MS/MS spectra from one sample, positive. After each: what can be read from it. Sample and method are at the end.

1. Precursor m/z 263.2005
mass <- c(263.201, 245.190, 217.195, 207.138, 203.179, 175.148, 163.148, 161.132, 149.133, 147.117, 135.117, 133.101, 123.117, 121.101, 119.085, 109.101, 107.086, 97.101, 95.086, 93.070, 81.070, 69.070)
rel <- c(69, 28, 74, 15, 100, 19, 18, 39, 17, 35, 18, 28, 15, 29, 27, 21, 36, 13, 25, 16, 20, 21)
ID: Fragments: 217.195 C16H25+, 203.179 C15H23+, 161.132 C12H17+. Composition C17H27O2+; not identified further. Elutes at 338 s.

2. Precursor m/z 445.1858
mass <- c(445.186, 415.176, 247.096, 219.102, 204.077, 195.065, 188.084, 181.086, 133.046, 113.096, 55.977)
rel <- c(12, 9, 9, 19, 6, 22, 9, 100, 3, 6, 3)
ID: Fragment formulas: 415.176 C23H27O7+, 247.096 C14H15O4+, 219.102 C13H15O3+, 195.065 C10H11O4+, 181.086 C10H13O3+, 113.096 C7H13O+. Composition C24H29O8+; not identified further. Elutes at 351 s.

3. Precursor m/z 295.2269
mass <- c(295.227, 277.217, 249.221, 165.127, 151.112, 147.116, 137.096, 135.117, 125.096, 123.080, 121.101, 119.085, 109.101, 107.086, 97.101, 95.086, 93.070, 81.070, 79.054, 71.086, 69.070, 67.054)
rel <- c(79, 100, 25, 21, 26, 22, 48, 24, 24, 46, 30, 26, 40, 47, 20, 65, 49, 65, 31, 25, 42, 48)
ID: Main product ions: 277.217 C18H29O2+, 95.086 C7H11+, 93.070 C7H9+, 81.070 C6H9+. Composition C18H31O3+; not identified further. Elutes at 342 s.

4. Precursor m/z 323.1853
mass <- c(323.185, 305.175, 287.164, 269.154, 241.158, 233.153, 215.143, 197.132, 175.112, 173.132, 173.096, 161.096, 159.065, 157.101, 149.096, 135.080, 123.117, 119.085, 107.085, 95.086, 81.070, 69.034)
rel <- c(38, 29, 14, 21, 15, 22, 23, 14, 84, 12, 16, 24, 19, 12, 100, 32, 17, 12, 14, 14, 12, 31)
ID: Fragment formulas: 305.175 C18H25O4+, 175.112 C12H15O+, 161.096 C11H13O+, 149.096 C10H13O+, 135.080 C9H11O+, 69.034 C4H5O+. Composition C18H27O5+; not identified further. Elutes at 341 s.

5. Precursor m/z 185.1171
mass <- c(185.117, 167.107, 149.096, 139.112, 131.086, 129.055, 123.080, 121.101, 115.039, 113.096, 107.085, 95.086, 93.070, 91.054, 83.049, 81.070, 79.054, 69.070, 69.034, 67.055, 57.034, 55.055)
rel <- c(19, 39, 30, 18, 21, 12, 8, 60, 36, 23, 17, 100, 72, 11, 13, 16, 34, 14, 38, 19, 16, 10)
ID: Main product ions: 167.107 C10H15O2+, 121.101 C9H13+, 95.086 C7H11+, 93.070 C7H9+. Composition C10H17O3+; not identified further. Elutes at 337 s.

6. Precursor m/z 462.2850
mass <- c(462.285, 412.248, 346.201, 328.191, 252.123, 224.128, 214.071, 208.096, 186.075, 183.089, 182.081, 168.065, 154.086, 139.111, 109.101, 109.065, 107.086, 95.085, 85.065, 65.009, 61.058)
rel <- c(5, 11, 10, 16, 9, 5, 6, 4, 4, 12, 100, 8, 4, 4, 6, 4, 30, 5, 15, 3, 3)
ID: Main product ions: 328.191 C20H26NO3+, 182.081 C9H12NO3+, 107.086 C8H11+, 85.065 C5H9O+. C26H40NO6+; most likely C26H39NO6 as [M+H]+. No structure assigned. Elutes at 322 s.

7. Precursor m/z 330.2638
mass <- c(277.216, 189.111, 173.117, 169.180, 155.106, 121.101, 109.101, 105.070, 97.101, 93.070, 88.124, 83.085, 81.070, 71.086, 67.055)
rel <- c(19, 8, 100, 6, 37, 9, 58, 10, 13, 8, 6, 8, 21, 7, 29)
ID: Fragment formulas: 173.117 C9H17O3+, 155.106 C9H15O2+, 109.101 C8H13+. C18H36NO4+; most likely C18H32O4 as [M+NH4]+. No structure assigned. Elutes at 350 s.

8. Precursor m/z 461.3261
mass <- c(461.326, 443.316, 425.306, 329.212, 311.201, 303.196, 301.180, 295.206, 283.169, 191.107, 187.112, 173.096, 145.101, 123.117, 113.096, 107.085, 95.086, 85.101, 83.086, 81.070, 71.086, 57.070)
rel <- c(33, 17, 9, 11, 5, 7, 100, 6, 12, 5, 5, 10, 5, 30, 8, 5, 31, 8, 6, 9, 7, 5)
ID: Fragment formulas: 443.316 C28H43O4+, 425.306 C28H41O3+, 301.180 C19H25O3+, 173.096 C12H13O+, 123.117 C9H15+, 95.086 C7H11+. Composition C28H45O5+; not identified further. Elutes at 304 s.

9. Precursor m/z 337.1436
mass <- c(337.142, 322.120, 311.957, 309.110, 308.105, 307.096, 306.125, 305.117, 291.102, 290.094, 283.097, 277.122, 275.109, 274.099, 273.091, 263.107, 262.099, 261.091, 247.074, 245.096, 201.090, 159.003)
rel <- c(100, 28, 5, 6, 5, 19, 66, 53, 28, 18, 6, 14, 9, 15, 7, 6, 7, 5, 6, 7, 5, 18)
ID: Fragments: 307.096 C19H15O4+, 305.117 C20H17O3+, 291.102 C19H15O3+, 277.122 C19H17O2+. Composition C21H21O4+; not identified further. Elutes at 325 s.

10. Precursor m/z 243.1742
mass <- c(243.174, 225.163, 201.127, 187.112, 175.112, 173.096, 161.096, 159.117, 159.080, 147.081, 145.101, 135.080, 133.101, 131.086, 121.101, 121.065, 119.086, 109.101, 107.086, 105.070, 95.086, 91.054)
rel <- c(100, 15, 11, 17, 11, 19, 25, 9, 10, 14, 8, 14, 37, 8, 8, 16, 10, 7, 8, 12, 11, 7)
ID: Assigned ions: 173.096 C12H13O+, 161.096 C11H13O+, 133.101 C10H13+. Composition C17H23O+; not identified further. Elutes at 338 s.

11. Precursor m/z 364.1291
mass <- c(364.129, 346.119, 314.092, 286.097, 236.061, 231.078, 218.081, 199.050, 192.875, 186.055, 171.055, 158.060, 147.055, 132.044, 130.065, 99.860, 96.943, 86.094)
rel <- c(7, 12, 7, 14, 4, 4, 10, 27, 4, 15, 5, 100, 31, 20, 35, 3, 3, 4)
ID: Assigned ions: 158.060 C10H8NO+, 130.065 C9H8N+. C20H18N3O4+; most likely C20H17N3O4 as [M+H]+. No structure assigned. Elutes at 309 s.

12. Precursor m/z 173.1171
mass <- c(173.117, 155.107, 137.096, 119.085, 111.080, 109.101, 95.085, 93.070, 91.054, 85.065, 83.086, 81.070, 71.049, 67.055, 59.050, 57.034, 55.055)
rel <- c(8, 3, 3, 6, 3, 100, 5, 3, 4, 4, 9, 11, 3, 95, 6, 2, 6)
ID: Fragment formulas: 109.101 C8H13+, 83.086 C6H11+, 81.070 C6H9+, 67.055 C5H7+. Composition C9H17O3+; not identified further. Elutes at 348 s.

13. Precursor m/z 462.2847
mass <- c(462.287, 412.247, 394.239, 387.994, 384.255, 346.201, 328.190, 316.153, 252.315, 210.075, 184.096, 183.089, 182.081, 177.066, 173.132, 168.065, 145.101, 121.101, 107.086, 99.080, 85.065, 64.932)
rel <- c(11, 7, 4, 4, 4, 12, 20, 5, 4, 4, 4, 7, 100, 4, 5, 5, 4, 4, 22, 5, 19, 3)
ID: Fragments: 328.190 C20H26NO3+, 182.081 C9H12NO3+, 107.086 C8H11+, 85.065 C5H9O+. C26H40NO6+; most likely C26H39NO6 as [M+H]+. No structure assigned. Elutes at 353 s.

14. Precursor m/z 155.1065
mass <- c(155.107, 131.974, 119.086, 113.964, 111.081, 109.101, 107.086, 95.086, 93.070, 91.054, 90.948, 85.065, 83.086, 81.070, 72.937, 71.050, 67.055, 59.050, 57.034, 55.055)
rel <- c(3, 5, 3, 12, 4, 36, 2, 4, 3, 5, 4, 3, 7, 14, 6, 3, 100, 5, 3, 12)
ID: Assigned ions: 109.101 C8H13+, 83.086 C6H11+, 81.070 C6H9+, 67.055 C5H7+, 59.050 C3H7O+, 55.055 C4H7+. Composition C9H15O2+; not identified further. Elutes at 347 s.

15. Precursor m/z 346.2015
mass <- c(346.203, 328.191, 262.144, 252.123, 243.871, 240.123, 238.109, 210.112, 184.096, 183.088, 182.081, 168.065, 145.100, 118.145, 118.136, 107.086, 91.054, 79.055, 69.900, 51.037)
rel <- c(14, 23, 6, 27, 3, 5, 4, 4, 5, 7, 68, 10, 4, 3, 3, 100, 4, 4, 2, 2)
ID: Assigned ions: 252.123 C13H18NO4+, 182.081 C9H12NO3+, 107.086 C8H11+. Composition C20H28NO4+; not identified further. Elutes at 321 s.

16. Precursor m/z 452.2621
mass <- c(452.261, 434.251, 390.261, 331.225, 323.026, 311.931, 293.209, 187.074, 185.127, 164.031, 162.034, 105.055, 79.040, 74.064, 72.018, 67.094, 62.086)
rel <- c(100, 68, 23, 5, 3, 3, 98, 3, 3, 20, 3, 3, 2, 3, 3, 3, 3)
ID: Best ion formula, uncertain: C22H39NNaO7+. Elutes at 321 s.

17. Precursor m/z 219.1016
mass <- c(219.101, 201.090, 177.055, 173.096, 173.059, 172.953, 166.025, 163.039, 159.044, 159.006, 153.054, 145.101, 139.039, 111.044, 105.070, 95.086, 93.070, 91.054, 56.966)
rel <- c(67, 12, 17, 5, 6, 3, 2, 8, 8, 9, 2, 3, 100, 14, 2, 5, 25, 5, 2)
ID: Fragment formulas: 201.090 C13H13O2+, 177.055 C10H9O3+, 159.044 C10H7O2+, 139.039 C7H7O3+, 111.044 C6H7O2+, 93.070 C7H9+. Composition C13H15O3+; not identified further. Elutes at 306 s.

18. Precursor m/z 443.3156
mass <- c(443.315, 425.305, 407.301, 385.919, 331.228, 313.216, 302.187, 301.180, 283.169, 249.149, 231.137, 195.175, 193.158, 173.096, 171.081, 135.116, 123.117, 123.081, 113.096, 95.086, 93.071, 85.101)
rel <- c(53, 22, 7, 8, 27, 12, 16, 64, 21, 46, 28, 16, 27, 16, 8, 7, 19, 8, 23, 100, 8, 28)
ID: Assigned ions: 301.180 C19H25O3+, 249.149 C15H21O3+, 95.086 C7H11+, 85.101 C6H13+. Composition C28H43O4+; not identified further. Likely class: Steroids and steroid derivatives. Elutes at 305 s.

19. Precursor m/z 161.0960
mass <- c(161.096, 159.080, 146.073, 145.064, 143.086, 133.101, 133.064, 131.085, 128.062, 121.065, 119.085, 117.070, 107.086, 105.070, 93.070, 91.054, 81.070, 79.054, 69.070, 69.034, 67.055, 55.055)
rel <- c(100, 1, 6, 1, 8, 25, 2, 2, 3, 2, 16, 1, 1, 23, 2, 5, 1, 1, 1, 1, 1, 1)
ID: Peaks explained: 143.086 C11H11+, 133.101 C10H13+, 121.065 C8H9O+, 119.085 C9H11+, 105.070 C8H9+, 91.054 C7H7+. Composition C11H13O+; not identified further. Elutes at 337 s.

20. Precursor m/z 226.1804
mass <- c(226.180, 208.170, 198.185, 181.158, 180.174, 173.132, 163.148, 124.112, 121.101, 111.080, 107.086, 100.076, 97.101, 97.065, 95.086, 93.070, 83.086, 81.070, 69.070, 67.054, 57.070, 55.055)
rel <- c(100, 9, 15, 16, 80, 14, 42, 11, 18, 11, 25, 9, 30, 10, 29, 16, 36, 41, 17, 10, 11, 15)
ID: Fragments: 180.174 C12H22N+, 163.148 C12H19+. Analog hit: FA 13:1;O2 | [M+H-H2O]+ | delta -0.9840 | +HN -O. 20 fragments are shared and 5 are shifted. That gives C13H24NO2+. Most simply O replaced by NH (such as acid to amide), position undetermined. The scaffold is a hypothesis. Elutes at 314 s.

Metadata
Instrument: Q Exactive
Preparation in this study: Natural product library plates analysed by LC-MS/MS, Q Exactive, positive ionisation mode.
This injection: method: Q Exactive, positive mode; material: natural product library plate
Title: NIH NPAC ACONN Natural Products - Q-Exactive - Positive
